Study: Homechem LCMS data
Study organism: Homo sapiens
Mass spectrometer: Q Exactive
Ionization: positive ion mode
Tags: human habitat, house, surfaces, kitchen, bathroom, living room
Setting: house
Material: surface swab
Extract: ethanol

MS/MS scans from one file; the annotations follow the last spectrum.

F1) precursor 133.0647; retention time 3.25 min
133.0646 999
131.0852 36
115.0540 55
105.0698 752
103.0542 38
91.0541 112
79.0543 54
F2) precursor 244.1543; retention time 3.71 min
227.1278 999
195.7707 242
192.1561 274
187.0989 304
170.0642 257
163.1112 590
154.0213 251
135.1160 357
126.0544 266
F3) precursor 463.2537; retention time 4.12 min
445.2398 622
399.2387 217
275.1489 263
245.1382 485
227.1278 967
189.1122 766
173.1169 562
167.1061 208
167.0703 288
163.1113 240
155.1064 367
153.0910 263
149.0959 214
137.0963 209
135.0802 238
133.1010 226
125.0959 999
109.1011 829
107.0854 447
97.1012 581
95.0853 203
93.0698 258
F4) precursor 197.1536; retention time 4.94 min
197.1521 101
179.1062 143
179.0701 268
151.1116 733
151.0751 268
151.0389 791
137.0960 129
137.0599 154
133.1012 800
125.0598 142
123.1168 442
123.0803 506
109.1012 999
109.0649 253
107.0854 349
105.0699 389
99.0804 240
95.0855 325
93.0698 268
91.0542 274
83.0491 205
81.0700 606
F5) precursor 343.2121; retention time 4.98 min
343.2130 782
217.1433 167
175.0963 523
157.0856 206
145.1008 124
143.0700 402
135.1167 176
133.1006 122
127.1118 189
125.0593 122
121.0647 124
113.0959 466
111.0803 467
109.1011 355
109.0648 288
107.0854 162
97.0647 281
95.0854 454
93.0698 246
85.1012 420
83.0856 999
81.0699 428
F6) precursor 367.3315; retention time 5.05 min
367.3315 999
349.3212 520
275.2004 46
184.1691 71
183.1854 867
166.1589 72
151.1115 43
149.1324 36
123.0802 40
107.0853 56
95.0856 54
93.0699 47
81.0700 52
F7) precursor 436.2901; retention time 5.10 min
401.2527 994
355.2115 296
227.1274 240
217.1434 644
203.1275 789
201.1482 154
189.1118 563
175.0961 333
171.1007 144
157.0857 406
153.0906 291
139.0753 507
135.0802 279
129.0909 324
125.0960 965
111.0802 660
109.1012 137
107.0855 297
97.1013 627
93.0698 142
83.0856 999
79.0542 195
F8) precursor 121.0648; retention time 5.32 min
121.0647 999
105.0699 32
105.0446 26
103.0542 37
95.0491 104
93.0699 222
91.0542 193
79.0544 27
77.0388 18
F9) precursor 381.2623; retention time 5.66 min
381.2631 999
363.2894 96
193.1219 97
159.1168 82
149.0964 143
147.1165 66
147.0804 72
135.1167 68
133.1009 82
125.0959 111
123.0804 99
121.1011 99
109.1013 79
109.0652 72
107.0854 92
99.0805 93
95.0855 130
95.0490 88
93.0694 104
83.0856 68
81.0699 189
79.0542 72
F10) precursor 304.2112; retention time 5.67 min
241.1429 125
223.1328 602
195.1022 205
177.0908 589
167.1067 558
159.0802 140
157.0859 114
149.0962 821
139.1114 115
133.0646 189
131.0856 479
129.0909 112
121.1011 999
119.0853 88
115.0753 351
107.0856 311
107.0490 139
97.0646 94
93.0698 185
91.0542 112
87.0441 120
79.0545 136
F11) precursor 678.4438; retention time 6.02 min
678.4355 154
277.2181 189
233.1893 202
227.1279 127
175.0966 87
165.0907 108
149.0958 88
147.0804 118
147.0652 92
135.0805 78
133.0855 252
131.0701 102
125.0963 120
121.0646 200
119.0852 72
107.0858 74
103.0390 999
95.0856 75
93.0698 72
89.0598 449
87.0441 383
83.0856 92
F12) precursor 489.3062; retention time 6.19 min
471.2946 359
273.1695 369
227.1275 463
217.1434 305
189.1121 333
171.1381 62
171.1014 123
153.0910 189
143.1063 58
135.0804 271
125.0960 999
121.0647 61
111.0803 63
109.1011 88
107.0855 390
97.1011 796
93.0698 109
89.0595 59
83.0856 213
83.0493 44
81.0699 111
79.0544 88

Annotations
F1 (133.0647): Ion formula C9H9O+; adduct and structure open. Estimated probability 1.00.
Peaks:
- 79.0543: C6H7+ (C3H2O lost)
- 91.0541: C7H7+ (C2H2O lost)
- 103.0542: C8H7+ (CH2O lost)
- 105.0698: C8H9+ (CO lost)
- 115.0540: C9H7+ (H2O lost)
- 133.0646: precursor
F2 (244.1543): Ion formula C12H22NO4+; adduct and structure open. Estimated probability 0.92.
Peaks:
- 126.0544: C6H8NO2+
- 135.1160: C10H15+
- 163.1112: C11H15O+ (CH7NO3 lost)
- 227.1278: C12H19O4+ (NH3 lost)
F3 (463.2537): C22H39O10+ fits the precursor and fragments; [M+H]+ of C22H38O10. Structure not assigned.
Peaks:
- 93.0698: C7H9+
- 95.0853: C7H11+
- 97.1012: C7H13+
- 107.0854: C8H11+
- 109.1011: C8H13+
- 133.1010: C10H13+
- 137.0963: C9H13O+
- 149.0959: C10H13O+
- 153.0910: C9H13O2+
- 155.1064: C9H15O2+
- 163.1113: C11H15O+
- 167.0703: C9H11O3+
- 167.1061: C10H15O2+
- 173.1169: C9H17O3+
- 189.1122: C9H17O4+
- 227.1278: C12H19O4+
- 245.1382: C12H21O5+
- 275.1489: C13H23O6+
- 399.2387: C21H35O7+ (CH2O2 + H2O lost)
F4 (197.1536): Ion formula C12H21O2+; adduct and structure open.
Peaks:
- 81.0700: C6H9+
- 83.0491: C5H7O+
- 91.0542: C7H7+
- 93.0698: C7H9+
- 95.0855: C7H11+
- 99.0804: C6H11O+ (C6H10O lost)
- 105.0699: C8H9+ (C4H12O2 lost)
- 107.0854: C8H11+ (C4H10O2 lost)
- 109.0649: C7H9O+ (C5H12O lost)
- 109.1012: C8H13+ (C4H8O2 lost)
- 123.1168: C9H15+ (C3H6O2 lost)
- 125.0598: C7H9O2+ (C5H12 lost)
- 133.1012: C10H13+ (C2H8O2 lost)
- 137.0960: C9H13O+ (C3H8O lost)
- 151.1116: C10H15O+ (C2H6O lost)
- 197.1521: precursor
F5 (343.2121): Ion formula C18H31O6+; adduct and structure open. Another ion of the same compound would help confirm this.
Peaks:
- 81.0699: C6H9+
- 83.0856: C6H11+
- 85.1012: C6H13+
- 93.0698: C7H9+
- 95.0854: C7H11+
- 97.0647: C6H9O+
- 107.0854: C8H11+
- 109.0648: C7H9O+
- 109.1011: C8H13+
- 111.0803: C7H11O+
- 113.0959: C7H13O+
- 121.0647: C8H9O+
- 125.0593: C7H9O2+
- 127.1118: C8H15O+
- 133.1006: C10H13+
- 135.1167: C10H15+
- 143.0700: C7H11O3+
- 145.1008: C11H13+
- 157.0856: C8H13O3+
- 175.0963: C8H15O4+
- 217.1433: C11H21O4+
- 343.2130: precursor
F6 (367.3315): Ion formula probably C22H43N2O2+. Estimated probability 0.90.
Peaks:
- 81.0700: C6H9+
- 93.0699: C7H9+
- 95.0856: C7H11+
- 107.0853: C8H11+
- 149.1324: C11H17+
- 151.1115: C10H15O+
- 166.1589: C11H20N+
- 183.1854: C11H23N2+
- 184.1691: C11H22NO+
- 349.3212: C22H41N2O+ (H2O lost)
- 367.3315: precursor
F7 (436.2901): Ion formula C21H42NO8+; adduct and structure open. Class: Fatty Acyls. Estimated probability 0.97.
Peaks:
- 79.0542: C6H7+
- 83.0856: C6H11+
- 93.0698: C7H9+
- 97.1013: C7H13+
- 107.0855: C8H11+
- 109.1012: C8H13+
- 111.0802: C7H11O+
- 129.0909: C7H13O2+
- 139.0753: C8H11O2+
- 153.0906: C9H13O2+
- 157.0857: C8H13O3+
- 171.1007: C9H15O3+
- 175.0961: C8H15O4+
- 189.1118: C9H17O4+
- 201.1482: C11H21O3+
- 203.1275: C10H19O4+
- 217.1434: C11H21O4+
- 227.1274: C12H19O4+
- 355.2115: C19H31O6+ (C2H11NO2 lost)
- 401.2527: C21H37O7+ (H2O + NH3 lost)
F8 (121.0648): Ion formula C8H9O+; adduct and structure open. Class: Benzene and substituted derivatives. Estimated probability 1.00.
Peaks:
- 77.0388: C6H5+ (C2H4O lost)
- 79.0544: C6H7+ (C2H2O lost)
- 91.0542: C7H7+ (CH2O lost)
- 93.0699: C7H9+ (CO lost)
- 95.0491: C6H7O+ (C2H2 lost)
- 103.0542: C8H7+ (H2O lost)
- 121.0647: precursor
F9 (381.2623): Ion formula probably C22H37O5+.
Peaks:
- 79.0542: C6H7+
- 81.0699: C6H9+
- 83.0856: C6H11+
- 93.0694: C7H9+
- 95.0490: C6H7O+
- 95.0855: C7H11+
- 99.0805: C6H11O+
- 107.0854: C8H11+
- 109.0652: C7H9O+
- 109.1013: C8H13+
- 133.1009: C10H13+
- 135.1167: C10H15+
- 147.0804: C10H11O+
- 147.1165: C11H15+
- 149.0964: C10H13O+
- 159.1168: C12H15+
- 193.1219: C12H17O2+
- 381.2631: precursor
F10 (304.2112): C15H30NO5+; most likely C15H26O5 as [M+NH4]+. No structure assigned. Estimated probability 0.99.
Peaks:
- 79.0545: C6H7+
- 87.0441: C4H7O2+
- 91.0542: C7H7+
- 93.0698: C7H9+
- 97.0646: C6H9O+
- 107.0490: C7H7O+
- 107.0856: C8H11+
- 115.0753: C6H11O2+
- 119.0853: C9H11+
- 129.0909: C7H13O2+
- 131.0856: C10H11+
- 133.0646: C9H9O+
- 139.1114: C9H15O+
- 149.0962: C10H13O+
- 157.0859: C8H13O3+
- 159.0802: C11H11O+
- 167.1067: C10H15O2+
- 223.1328: C13H19O3+ (C2H11NO2 lost)
- 241.1429: C13H21O4+ (C2H9NO lost)
Candidates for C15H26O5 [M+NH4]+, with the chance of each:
- diethyl 6-oxoundecanedioate, CCOC(=O)CCCCC(=O)CCCCC(=O)OCC: 18%
- none of these: 82%
F11 (678.4438): C34H64NO12+; most likely C34H60O12 as [M+NH4]+. No structure assigned. Estimated probability 0.96.
Peaks:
- 83.0856: C6H11+
- 87.0441: C4H7O2+
- 89.0598: C4H9O2+
- 93.0698: C7H9+
- 95.0856: C7H11+
- 103.0390: C4H7O3+
- 107.0858: C8H11+
- 119.0852: C9H11+
- 121.0646: C8H9O+
- 131.0701: C6H11O3+
- 133.0855: C6H13O3+
- 147.0652: C6H11O4+
- 147.0804: C10H11O+
- 149.0958: C10H13O+
- 165.0907: C10H13O2+
- 175.0966: C8H15O4+
- 227.1279: C12H19O4+
- 233.1893: C16H25O+
- 678.4355: precursor
Candidates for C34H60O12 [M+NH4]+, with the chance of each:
- CC(C)(C)CC(C)(C)c1ccc(OCCOCCOCCOCCOCCOCCOCCOCCOCCOCC(=O)O)cc1 (in silico): 13%
- CCCCCCCCc1ccc(OCCOCCOCCOCCOCCOCCOCCOCCOCCOCC(=O)O)cc1: 9%
- none of these: 78%
F12 (489.3062): C25H45O9+; most likely C25H44O9 as [M+H]+. No structure assigned. Estimated probability 0.94.
Peaks:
- 79.0544: C6H7+
- 81.0699: C6H9+
- 83.0493: C5H7O+
- 83.0856: C6H11+
- 89.0595: C4H9O2+
- 93.0698: C7H9+
- 97.1011: C7H13+
- 107.0855: C8H11+
- 109.1011: C8H13+
- 111.0803: C7H11O+
- 121.0647: C8H9O+
- 143.1063: C8H15O2+
- 153.0910: C9H13O2+
- 171.1014: C9H15O3+
- 171.1381: C10H19O2+
- 189.1121: C9H17O4+
- 217.1434: C11H21O4+
- 227.1275: C12H19O4+
- 273.1695: C14H25O5+
- 471.2946: C25H43O8+ (H2O lost)
Candidates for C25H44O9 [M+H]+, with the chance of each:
- CCCCOC(=O)CCCCCCCC(=O)OC(CO)COC(=O)CCCCCCCC(=O)O: 5%
- CCOC(=O)CCCCCCCC(=O)OCC(O)COC(=O)CCCCCCCC(=O)OCC (in silico): 5%
- none of these: 90%
